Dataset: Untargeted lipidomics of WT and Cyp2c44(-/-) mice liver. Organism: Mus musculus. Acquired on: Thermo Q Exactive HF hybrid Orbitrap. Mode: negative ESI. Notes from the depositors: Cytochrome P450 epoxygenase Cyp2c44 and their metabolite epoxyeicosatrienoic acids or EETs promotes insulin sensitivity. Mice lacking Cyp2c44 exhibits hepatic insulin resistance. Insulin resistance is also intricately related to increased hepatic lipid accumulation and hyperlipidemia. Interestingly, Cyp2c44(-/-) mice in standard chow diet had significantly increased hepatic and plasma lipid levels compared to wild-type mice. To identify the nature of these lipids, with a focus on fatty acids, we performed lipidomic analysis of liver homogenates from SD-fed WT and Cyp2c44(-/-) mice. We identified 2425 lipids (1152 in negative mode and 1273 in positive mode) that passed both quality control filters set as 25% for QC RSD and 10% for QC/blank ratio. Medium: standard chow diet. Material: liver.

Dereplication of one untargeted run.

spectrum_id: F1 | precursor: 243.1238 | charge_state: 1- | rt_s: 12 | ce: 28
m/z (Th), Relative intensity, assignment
57.0348, 50, C3H5O-
59.0141, 61, C2H3O2-
69.0337, 76, C4H5O-
73.0292, 45, C3H5O2-
87.0090, 81, C3H3O3-
95.0509, 100, C6H7O-
134.0375, 43, 
181.1250, 44, 
197.1181, 46, C11H17O3-
199.0976, 53, C10H15O4-
199.1340, 84, C11H19O3-
207.1026, 41, C12H15O3-
225.1135, 58, C12H17O4-
243.1203, 46, 
//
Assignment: Composition C12H19O5-; not identified further. Estimated probability 0.99.

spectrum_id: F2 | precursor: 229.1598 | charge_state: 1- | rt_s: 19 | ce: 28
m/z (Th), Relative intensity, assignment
59.0139, 5, 
69.0338, 17, C4H5O-
71.0131, 3, 
73.0283, 3, 
83.0499, 3, 
95.0504, 6, C6H7O-
106.0425, 7, 
109.0660, 4, 
119.0503, 13, C8H7O-
121.0662, 100, C8H9O-
134.0742, 4, 
147.1179, 5, C11H15-
160.0898, 4, 
173.1332, 6, C13H17-
//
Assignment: Ion formula probably C16H21O-. Estimated probability 0.51.

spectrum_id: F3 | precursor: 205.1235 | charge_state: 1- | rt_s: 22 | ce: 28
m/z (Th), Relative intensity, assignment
59.0142, 9, C2H3O2-
69.0339, 7, C4H5O-
71.0495, 9, C4H7O-
75.0082, 10, 
95.0507, 11, C6H7O-
134.0378, 8, C8H6O2-•
161.0620, 9, C10H9O2-
161.0975, 7, C11H13O-
163.0761, 9, C10H11O2-
177.0922, 17, C11H13O2-
177.1291, 16, C12H17O-
187.0782, 7, 
187.1140, 8, C13H15O-
205.1239, 100, C13H17O2- (precursor)
//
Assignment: Ion C13H17O2-, likely [M-H]- of C13H18O2; structure open. Estimated probability 0.92.

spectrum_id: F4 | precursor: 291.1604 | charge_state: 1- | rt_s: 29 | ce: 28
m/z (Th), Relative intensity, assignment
141.1292, 10, C9H17O-
206.8446, 9, 
247.1705, 100, C16H23O2-
291.1602, 39, C17H23O4- (precursor)
//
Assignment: Composition C17H23O4-; not identified further. Estimated probability 0.98.

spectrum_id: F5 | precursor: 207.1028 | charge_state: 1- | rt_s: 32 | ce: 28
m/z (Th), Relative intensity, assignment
69.0337, 12, C4H5O-
93.0351, 12, C6H5O-
95.0506, 7, C6H7O-
109.0663, 10, C7H9O-
121.0298, 8, C7H5O2-
121.0665, 7, C8H9O-
161.0978, 8, C11H13O-
163.0769, 17, C10H11O2-
163.1130, 30, C11H15O-
165.1291, 8, 
179.1084, 31, C11H15O2-
189.0925, 19, C12H13O2-
189.1292, 10, 
207.1034, 100, C12H15O3- (precursor)
//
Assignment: Composition C12H15O3-; not identified further. Estimated probability 1.00.

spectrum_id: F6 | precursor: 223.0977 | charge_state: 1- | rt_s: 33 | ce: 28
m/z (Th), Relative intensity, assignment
69.0338, 54, C4H5O-
83.0502, 14, C5H7O-
110.0380, 13, C6H6O2-•
123.0456, 12, C7H7O2-
125.0611, 11, C7H9O2-
151.1133, 11, C10H15O-
152.0487, 11, C8H8O3-•
163.1134, 14, 
167.1081, 15, C10H15O2-
177.1286, 14, 
179.1081, 100, C11H15O2-
181.1238, 59, 
205.1236, 40, 
223.0990, 24, C12H15O4- (precursor)
//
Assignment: Ion C12H15O4-, likely [M-H]- of C12H16O4; structure open. Estimated probability 0.98.

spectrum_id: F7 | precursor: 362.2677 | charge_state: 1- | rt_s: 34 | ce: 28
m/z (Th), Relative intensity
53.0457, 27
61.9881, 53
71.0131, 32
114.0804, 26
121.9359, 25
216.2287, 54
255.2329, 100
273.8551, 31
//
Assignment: No confident match or formula.

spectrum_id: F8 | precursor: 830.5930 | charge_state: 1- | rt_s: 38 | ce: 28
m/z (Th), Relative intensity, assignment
72.9461, 6, 
217.2087, 14, 
224.0682, 7, 
279.2338, 100, C18H31O2-
280.2364, 13, 
281.2483, 14, C18H33O2-
283.2644, 40, C18H35O2-
770.5710, 54, C43H81NO8P-
771.6179, 10, 
830.5898, 8, C45H85NO10P- (precursor)
//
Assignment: phosphatidylcholine; PC 36:2; C44H84NO8P; [M+HCOO]-.
